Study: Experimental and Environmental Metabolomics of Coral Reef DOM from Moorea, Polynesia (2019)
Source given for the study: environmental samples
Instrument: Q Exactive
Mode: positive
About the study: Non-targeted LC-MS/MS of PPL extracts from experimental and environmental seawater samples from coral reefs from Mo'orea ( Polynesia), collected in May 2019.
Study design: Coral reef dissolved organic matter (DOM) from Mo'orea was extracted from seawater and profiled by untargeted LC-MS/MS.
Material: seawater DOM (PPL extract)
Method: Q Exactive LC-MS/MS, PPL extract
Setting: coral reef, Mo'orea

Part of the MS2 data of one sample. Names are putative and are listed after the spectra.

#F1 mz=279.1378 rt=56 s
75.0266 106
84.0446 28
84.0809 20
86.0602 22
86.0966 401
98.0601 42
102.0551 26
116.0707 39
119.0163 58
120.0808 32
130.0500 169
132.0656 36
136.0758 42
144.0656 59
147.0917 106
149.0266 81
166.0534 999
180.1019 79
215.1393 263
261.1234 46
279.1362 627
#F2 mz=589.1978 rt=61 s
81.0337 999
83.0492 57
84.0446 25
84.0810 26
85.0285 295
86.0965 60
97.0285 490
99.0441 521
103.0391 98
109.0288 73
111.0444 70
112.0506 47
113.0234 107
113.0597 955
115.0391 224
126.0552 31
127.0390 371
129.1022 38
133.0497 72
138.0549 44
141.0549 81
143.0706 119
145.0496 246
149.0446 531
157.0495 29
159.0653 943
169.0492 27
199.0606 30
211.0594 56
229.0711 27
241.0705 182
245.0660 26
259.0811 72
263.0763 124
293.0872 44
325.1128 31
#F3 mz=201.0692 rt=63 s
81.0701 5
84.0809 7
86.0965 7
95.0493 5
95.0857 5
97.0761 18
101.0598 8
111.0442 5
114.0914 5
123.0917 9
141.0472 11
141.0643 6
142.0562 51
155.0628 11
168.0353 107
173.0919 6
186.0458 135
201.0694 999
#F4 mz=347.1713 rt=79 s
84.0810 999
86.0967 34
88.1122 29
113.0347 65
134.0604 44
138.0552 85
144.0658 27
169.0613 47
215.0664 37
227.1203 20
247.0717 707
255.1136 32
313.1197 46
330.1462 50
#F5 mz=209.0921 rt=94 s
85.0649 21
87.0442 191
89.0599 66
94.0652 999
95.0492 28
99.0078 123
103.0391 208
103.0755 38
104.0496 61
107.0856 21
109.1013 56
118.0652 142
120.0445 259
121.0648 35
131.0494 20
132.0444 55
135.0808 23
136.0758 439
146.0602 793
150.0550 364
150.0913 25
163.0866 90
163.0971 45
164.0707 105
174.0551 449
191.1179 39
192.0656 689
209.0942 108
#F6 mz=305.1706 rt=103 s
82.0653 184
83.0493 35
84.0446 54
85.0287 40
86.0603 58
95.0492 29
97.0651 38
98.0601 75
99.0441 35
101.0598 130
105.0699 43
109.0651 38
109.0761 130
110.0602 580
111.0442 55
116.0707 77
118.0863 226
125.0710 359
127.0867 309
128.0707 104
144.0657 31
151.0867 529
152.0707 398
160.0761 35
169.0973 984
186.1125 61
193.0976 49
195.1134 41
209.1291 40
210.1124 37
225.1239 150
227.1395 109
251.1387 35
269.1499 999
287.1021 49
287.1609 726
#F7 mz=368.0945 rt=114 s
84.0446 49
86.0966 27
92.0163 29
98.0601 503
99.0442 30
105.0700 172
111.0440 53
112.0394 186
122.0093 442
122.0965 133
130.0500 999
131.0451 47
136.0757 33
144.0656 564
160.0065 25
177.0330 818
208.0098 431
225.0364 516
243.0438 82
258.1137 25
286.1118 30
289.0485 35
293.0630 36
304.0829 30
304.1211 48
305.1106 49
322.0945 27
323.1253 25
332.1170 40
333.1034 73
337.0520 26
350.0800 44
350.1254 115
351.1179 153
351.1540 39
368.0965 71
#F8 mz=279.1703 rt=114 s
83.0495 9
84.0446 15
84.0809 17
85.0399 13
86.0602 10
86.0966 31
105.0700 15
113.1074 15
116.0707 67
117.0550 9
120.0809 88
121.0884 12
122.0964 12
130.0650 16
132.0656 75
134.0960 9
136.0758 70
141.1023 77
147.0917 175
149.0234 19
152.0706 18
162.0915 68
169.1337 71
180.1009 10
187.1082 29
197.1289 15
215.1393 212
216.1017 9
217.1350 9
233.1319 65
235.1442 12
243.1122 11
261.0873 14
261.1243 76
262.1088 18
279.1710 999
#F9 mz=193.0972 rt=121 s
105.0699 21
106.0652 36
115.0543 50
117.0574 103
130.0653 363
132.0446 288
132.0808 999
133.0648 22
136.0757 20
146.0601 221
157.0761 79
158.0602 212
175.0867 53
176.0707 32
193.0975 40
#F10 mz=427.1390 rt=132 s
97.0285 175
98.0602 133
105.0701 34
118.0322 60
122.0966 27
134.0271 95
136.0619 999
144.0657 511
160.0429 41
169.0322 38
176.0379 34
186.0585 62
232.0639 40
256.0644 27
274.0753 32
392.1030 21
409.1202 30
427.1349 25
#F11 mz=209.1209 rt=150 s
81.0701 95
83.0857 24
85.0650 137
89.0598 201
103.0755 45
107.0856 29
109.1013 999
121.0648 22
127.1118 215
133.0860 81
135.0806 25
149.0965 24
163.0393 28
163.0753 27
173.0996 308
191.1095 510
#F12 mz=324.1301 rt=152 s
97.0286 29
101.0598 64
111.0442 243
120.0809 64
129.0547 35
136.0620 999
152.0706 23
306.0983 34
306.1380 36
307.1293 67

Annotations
F1 (279.1378): C11H23N2O4S+; most likely C11H22N2O4S as [M+H]+. No structure assigned.
Ranked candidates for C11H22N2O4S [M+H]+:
Ile-Met(O), CCC(C)C(N)C(=O)NC(CC[S+](C)[O-])C(=O)O, p=0.39
CC(C)CC(N)C(=O)NC(CCS(C)=O)C(=O)O, p=0.18
something else, p=0.43
Peaks:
m/z 279.1362 C11H23N2O4S+ precursor
m/z 215.1393 C10H19N2O3+
m/z 180.1019 C10H14NO2+
m/z 166.0534 C5H12NO3S+
m/z 149.0266 C5H9O3S+
m/z 147.0917 C9H11N2+
m/z 144.0656 C6H10NO3+
m/z 136.0758 C8H10NO+
m/z 130.0500 C5H8NO3+
m/z 119.0163 C4H7O2S+
m/z 98.0601 C5H8NO+
m/z 86.0966 C5H12N+
m/z 75.0266 C3H7S+
F2 (589.1978): Ion formula probably C22H37O18+.
Peaks:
m/z 293.0872 C11H17O9+
m/z 263.0763 C10H15O8+
m/z 259.0811 C11H15O7+
m/z 241.0705 C11H13O6+
m/z 211.0594 C10H11O5+
m/z 159.0653 C7H11O4+
m/z 149.0446 C5H9O5+
m/z 145.0496 C6H9O4+
m/z 143.0706 C7H11O3+
m/z 141.0549 C7H9O3+
m/z 133.0497 C5H9O4+
m/z 127.0390 C6H7O3+
m/z 115.0391 C5H7O3+
m/z 113.0597 C6H9O2+
m/z 113.0234 C5H5O3+
m/z 111.0444 C6H7O2+
m/z 109.0288 C6H5O2+
m/z 103.0391 C4H7O3+
m/z 99.0441 C5H7O2+
m/z 97.0285 C5H5O2+
m/z 85.0285 C4H5O2+
m/z 83.0492 C5H7O+
m/z 81.0337 C5H5O+
F3 (201.0692): Composition C8H13N2O2S+; not identified further. Confidence 1.00.
Peaks:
m/z 201.0694 C8H13N2O2S+ precursor
m/z 186.0458 C7H10N2O2S+•
m/z 168.0353 C7H8N2OS+•
m/z 141.0472 C6H9N2S+
m/z 123.0917 C7H11N2+
m/z 111.0442 C6H7O2+
m/z 101.0598 C5H9O2+
m/z 97.0761 C5H9N2+
m/z 86.0965 C5H12N+
m/z 84.0809 C5H10N+
F4 (347.1713): C17H23N4O4+; most likely C17H22N4O4 as [M+H]+. No structure assigned.
Ranked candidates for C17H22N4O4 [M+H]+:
Chromophore (lys-tyr-gly), NCCCCC(N)C1=NC(=Cc2ccc(O)cc2)C(=O)N1CC(=O)O, p=0.41
something else, p=0.59
Peaks:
m/z 247.0717 C12H11N2O4+
m/z 169.0613 C7H9N2O3+
m/z 138.0552 C7H8NO2+
m/z 134.0604 C8H8NO+
m/z 113.0347 C4H5N2O2+
m/z 84.0810 C5H10N+
F5 (209.0921): Neutral formula C10H12N2O3 ([M+H]+); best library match Kynurenine, SMILES Nc1ccccc1C(=O)CC(N)C(=O)O.
Peaks:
m/z 209.0942 C10H13N2O3+ precursor
m/z 192.0656 C10H10NO3+
m/z 174.0551 C10H8NO2+
m/z 164.0707 C9H10NO2+
m/z 163.0866 C9H11N2O+
m/z 150.0550 C8H8NO2+
m/z 146.0602 C9H8NO+
m/z 136.0758 C8H10NO+ from *CC(=O)c1ccccc1N
m/z 132.0444 C8H6NO+
m/z 120.0445 C7H6NO+ from *C(=O)c1ccccc1N
m/z 118.0652 C8H8N+
m/z 104.0496 C7H6N+
m/z 99.0078 C4H3O3+
m/z 94.0652 C6H8N+ from *c1ccccc1N
F6 (305.1706): C13H25N2O6+; most likely C13H24N2O6 as [M+H]+. No structure assigned.
Ranked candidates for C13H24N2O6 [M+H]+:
CC(=O)NC1C(O)OC(C)C(NC(=O)CC(C)(C)O)C1O (in silico), p=0.19
something else, p=0.81
Peaks:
m/z 287.1609 C13H23N2O5+
m/z 269.1499 C13H21N2O4+
m/z 227.1395 C11H19N2O3+
m/z 225.1239 C11H17N2O3+
m/z 209.1291 C11H17N2O2+
m/z 195.1134 C10H15N2O2+
m/z 193.0976 C10H13N2O2+
m/z 186.1125 C9H16NO3+
m/z 169.0973 C8H13N2O2+
m/z 152.0707 C8H10NO2+
m/z 151.0867 C8H11N2O+
m/z 128.0707 C6H10NO2+
m/z 127.0867 C6H11N2O+
m/z 125.0710 C6H9N2O+
m/z 118.0863 C5H12NO2+
m/z 116.0707 C5H10NO2+
m/z 111.0442 C6H7O2+
m/z 110.0602 C6H8NO+
m/z 109.0761 C6H9N2+
m/z 105.0699 C8H9+
m/z 101.0598 C5H9O2+
m/z 98.0601 C5H8NO+
m/z 86.0603 C4H8NO+
m/z 85.0287 C4H5O2+
m/z 84.0446 C4H6NO+
m/z 82.0653 C5H8N+
F7 (368.0945): C12H22N3O6S2+; most likely C12H21N3O6S2 as [M+H]+. No structure assigned. Likely class: Carboxylic acids and derivatives.
Ranked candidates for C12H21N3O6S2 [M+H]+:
CNC(CCC(=O)NC(CSSC)C(=O)NCC(=O)O)C(=O)O (in silico), p=0.21
something else, p=0.79
Peaks:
m/z 368.0965 C12H22N3O6S2+ precursor
m/z 243.0438 C9H11N2O4S+
m/z 225.0364 C6H13N2O3S2+
m/z 208.0098 C6H10NO3S2+
m/z 177.0330 C5H9N2O3S+
m/z 144.0656 C6H10NO3+
m/z 131.0451 C4H7N2O3+
m/z 130.0500 C5H8NO3+
m/z 122.0965 C8H12N+
m/z 112.0394 C5H6NO2+
m/z 111.0440 C6H7O2+
m/z 105.0700 C8H9+
m/z 98.0601 C5H8NO+
m/z 84.0446 C4H6NO+
F8 (279.1703): Ion formula probably C15H23N2O3+. Confidence 0.65.
Peaks:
m/z 279.1710 C15H23N2O3+ precursor
m/z 235.1442 C13H19N2O2+
m/z 216.1017 C13H14NO2+
m/z 215.1393 C10H19N2O3+
m/z 197.1289 C10H17N2O2+
m/z 187.1082 C8H15N2O3+
m/z 169.1337 C9H17N2O+
m/z 162.0915 C10H12NO+
m/z 152.0706 C8H10NO2+
m/z 149.0234 C8H5O3+
m/z 147.0917 C9H11N2+
m/z 141.1023 C7H13N2O+
m/z 136.0758 C8H10NO+
m/z 134.0960 C9H12N+
m/z 132.0656 C5H10NO3+
m/z 130.0650 C9H8N+
m/z 122.0964 C8H12N+
m/z 120.0809 C8H10N+
m/z 117.0550 C5H9O3+
m/z 116.0707 C5H10NO2+
m/z 113.1074 C6H13N2+
m/z 105.0700 C8H9+
m/z 86.0966 C5H12N+
m/z 86.0602 C4H8NO+
m/z 85.0399 C3H5N2O+
m/z 84.0809 C5H10N+
m/z 84.0446 C4H6NO+
m/z 83.0495 C5H7O+
F9 (193.0972): C10H13N2O2+; most likely C10H12N2O2 as [M+H]+. No structure assigned. Confidence 0.77.
Peaks:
m/z 193.0975 C10H13N2O2+ precursor
m/z 175.0867 C10H11N2O+
m/z 158.0602 C10H8NO+
m/z 157.0761 C10H9N2+
m/z 146.0601 C9H8NO+
m/z 132.0808 C9H10N+
m/z 132.0446 C8H6NO+
m/z 130.0653 C9H8N+
m/z 117.0574 C8H7N+•
m/z 115.0543 C9H7+
F10 (427.1390): C16H23N6O6S+; most likely C16H22N6O6S as [M+H]+. No structure assigned. Likely class: 5'-deoxyribonucleosides.
Ranked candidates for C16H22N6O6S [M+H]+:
CC(=O)NC(CCSCC1OC(n2cnc3c(N)ncnc32)C(O)C1O)C(=O)O (in silico), p=0.21
something else, p=0.79
Peaks:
m/z 427.1349 C16H23N6O6S+ precursor
m/z 186.0585 C8H12NO2S+
m/z 160.0429 C6H10NO2S+
m/z 144.0657 C6H10NO3+
m/z 136.0619 C5H6N5+
m/z 134.0271 C4H8NO2S+
m/z 118.0322 C4H8NOS+
m/z 98.0602 C5H8NO+
m/z 97.0285 C5H5O2+
F11 (209.1209): C9H21O3S+; most likely C9H20O3S as [M+H]+. No structure assigned. Confidence 0.94.
Peaks:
m/z 191.1095 C9H19O2S+
m/z 173.0996 C9H17OS+
m/z 133.0860 C6H13O3+
m/z 127.1118 C8H15O+
m/z 109.1013 C8H13+
m/z 103.0755 C5H11O2+
m/z 89.0598 C4H9O2+
m/z 85.0650 C5H9O+
m/z 81.0701 C6H9+
F12 (324.1301): C13H18N5O5+; most likely C13H17N5O5 as [M+H]+. No structure assigned. Likely class: Purine nucleosides. Confidence 0.93.
Peaks:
m/z 136.0620 C5H6N5+
m/z 120.0809 C8H10N+
m/z 111.0442 C6H7O2+
m/z 101.0598 C5H9O2+
